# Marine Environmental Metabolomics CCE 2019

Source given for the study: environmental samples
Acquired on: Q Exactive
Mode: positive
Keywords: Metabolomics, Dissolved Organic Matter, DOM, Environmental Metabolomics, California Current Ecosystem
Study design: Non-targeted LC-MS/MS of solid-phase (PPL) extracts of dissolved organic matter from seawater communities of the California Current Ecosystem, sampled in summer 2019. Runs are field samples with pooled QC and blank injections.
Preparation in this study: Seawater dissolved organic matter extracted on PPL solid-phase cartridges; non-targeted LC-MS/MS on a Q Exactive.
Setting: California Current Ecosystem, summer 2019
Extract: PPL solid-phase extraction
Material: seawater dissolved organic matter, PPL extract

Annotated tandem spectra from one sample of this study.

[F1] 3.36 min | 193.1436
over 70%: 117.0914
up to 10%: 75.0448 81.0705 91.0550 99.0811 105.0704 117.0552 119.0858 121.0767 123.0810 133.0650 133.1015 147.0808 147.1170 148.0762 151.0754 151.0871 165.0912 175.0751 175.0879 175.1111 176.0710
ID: C9H21O4+; most likely C9H20O4 as [M+H]+. No structure assigned. Likely class: Organooxygen compounds.
Peak formulas, by exact mass: 75.0448 C3H7O2+ loss of C6H14O2; 99.0811 C6H11O+ loss of C3H10O3; 105.0704 C8H9+ loss of CH12O4; 117.0914 C6H13O2+ loss of C3H8O2

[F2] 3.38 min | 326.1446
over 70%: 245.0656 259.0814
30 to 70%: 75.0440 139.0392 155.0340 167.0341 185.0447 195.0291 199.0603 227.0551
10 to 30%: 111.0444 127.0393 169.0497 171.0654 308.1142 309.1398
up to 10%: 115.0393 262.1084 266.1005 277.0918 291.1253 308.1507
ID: C12H24NO9+; most likely C12H20O9 as [M+NH4]+. No structure assigned.
Peak formulas, by exact mass: 75.0440 C3H7O2+; 111.0444 C6H7O2+; 115.0393 C5H7O3+; 127.0393 C6H7O3+ loss of C6H17NO6; 139.0392 C7H7O3+ loss of C5H17NO6; 155.0340 C7H7O4+ loss of C5H17NO5; 167.0341 C8H7O4+ loss of C4H17NO5; 169.0497 C8H9O4+ loss of C4H15NO5; 171.0654 C8H11O4+ loss of C4H13NO5; 195.0291 C9H7O5+ loss of C3H17NO4; 199.0603 C9H11O5+ loss of C3H13NO4; 227.0551 C10H11O6+ loss of C2H13NO3; 245.0656 C10H13O7+ loss of C2H11NO2; 259.0814 C11H15O7+ loss of CH9NO2; 277.0918 C11H17O8+ loss of CH7NO

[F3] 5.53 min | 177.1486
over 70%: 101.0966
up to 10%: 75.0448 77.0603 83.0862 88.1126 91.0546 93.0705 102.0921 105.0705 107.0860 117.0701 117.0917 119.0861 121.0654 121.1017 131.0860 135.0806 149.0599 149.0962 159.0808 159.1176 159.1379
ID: C9H21O3+; most likely C9H20O3 as [M+H]+. No structure assigned. Likely class: Organooxygen compounds.
Possible structures for C9H20O3 [M+H]+ (probability): 1-(1-propoxypropan-2-yloxy)propan-2-ol, CCCOCC(C)OCC(C)O 0.13; none of these 0.87
Peak formulas, by exact mass: 83.0862 C6H11+ loss of C3H10O3; 93.0705 C7H9+ loss of C2H12O3; 101.0966 C6H13O+ loss of C3H8O2; 117.0917 C6H13O2+ loss of C3H8O; 159.1379 C9H19O2+ loss of H2O

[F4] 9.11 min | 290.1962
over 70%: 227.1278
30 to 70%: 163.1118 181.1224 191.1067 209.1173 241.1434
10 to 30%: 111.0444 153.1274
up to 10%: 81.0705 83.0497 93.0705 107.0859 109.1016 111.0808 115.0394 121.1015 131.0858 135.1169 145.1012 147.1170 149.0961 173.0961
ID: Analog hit: 4-Oxododecanedioic acid | O=C(O)CCCCCCCC(=O)CCC(=O)O | [M+NH4]+ | delta +28.0313 | +C2H4. Likely C14H24O5, observed as [M+NH4]+. The link is tentative.
Peak formulas, by exact mass: 83.0497 C5H7O+; 93.0705 C7H9+ loss of C7H19NO5; 107.0859 C8H11+ loss of C6H17NO5; 109.1016 C8H13+ loss of C6H15NO5; 111.0444 C6H7O2+ loss of C8H21NO3; 111.0808 C7H11O+ loss of C7H17NO4; 121.1015 C9H13+ loss of C5H15NO5; 135.1169 C10H15+ loss of C4H13NO5; 145.1012 C11H13+ loss of C3H15NO5; 147.1170 C11H15+ loss of C3H13NO5; 149.0961 C10H13O+ loss of C4H15NO4; 153.1274 C10H17O+ loss of C4H11NO4; 163.1118 C11H15O+ loss of C3H13NO4; 173.0961 C12H13O+ loss of C2H15NO4; 181.1224 C11H17O2+ loss of C3H11NO3; 191.1067 C12H15O2+ loss of C2H13NO3; 209.1173 C12H17O3+ loss of C2H11NO2; 227.1278 C12H19O4+ loss of C2H9NO

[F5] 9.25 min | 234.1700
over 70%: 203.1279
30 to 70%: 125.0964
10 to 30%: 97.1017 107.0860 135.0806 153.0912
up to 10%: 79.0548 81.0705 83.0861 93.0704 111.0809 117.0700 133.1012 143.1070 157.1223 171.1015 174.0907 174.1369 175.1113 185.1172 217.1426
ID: Ion formula C11H24NO4+; adduct and structure open. Likely class: Fatty Acyls.
Peak formulas, by exact mass: 83.0861 C6H11+ loss of C5H13NO4; 97.1017 C7H13+ loss of C4H11NO4; 107.0860 C8H11+ loss of C3H13NO4; 125.0964 C8H13O+ loss of C3H11NO3; 135.0806 C9H11O+ loss of C2H13NO3; 153.0912 C9H13O2+ loss of C2H11NO2; 157.1223 C9H17O2+ loss of C2H7NO2; 185.1172 C10H17O3+ loss of CH7NO; 203.1279 C10H19O4+ loss of CH5N

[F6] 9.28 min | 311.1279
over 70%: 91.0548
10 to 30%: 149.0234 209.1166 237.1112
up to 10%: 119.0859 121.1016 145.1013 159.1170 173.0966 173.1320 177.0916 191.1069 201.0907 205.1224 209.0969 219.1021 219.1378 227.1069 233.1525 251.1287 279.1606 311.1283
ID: Ion formula C19H19O4+; adduct and structure open.
Peak formulas, by exact mass: 91.0548 C7H7+; 145.1013 C11H13+ loss of C8H6O4; 149.0234 C8H5O3+ loss of C11H14O; 191.1069 C12H15O2+ loss of C7H4O2; 219.1021 C13H15O3+ loss of C6H4O; 227.1069 C15H15O2+ loss of C4H4O2; 311.1283 precursor

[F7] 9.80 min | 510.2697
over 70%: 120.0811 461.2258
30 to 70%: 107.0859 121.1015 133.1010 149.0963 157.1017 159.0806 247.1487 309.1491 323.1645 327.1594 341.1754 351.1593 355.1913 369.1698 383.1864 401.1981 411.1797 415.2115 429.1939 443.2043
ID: Ion formula C26H40NO9+; adduct and structure open.
Peak formulas, by exact mass: 107.0859 C8H11+; 121.1015 C9H13+; 133.1010 C10H13+; 149.0963 C10H13O+; 157.1017 C12H13+; 159.0806 C11H11O+; 247.1487 C19H19+; 383.1864 C23H27O5+ loss of C3H13NO4; 401.1981 C23H29O6+ loss of C3H11NO3; 415.2115 C24H31O6+ loss of C2H9NO3; 429.1939 C24H29O7+ loss of C2H11NO2

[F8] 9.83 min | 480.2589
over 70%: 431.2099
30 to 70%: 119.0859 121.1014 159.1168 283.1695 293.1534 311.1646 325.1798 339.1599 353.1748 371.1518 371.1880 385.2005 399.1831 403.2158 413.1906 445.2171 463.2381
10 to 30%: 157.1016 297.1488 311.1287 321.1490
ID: C25H38NO8+; most likely C25H34O8 as [M+NH4]+. No structure assigned.
Peak formulas, by exact mass: 119.0859 C9H11+; 121.1014 C9H13+; 157.1016 C12H13+; 159.1168 C12H15+; 283.1695 C19H23O2+ loss of C6H15NO6; 353.1748 C22H25O4+ loss of C3H13NO4; 371.1880 C22H27O5+ loss of C3H11NO3; 399.1831 C23H27O6+ loss of C2H11NO2; 431.2099 C24H31O7+ loss of CH7NO
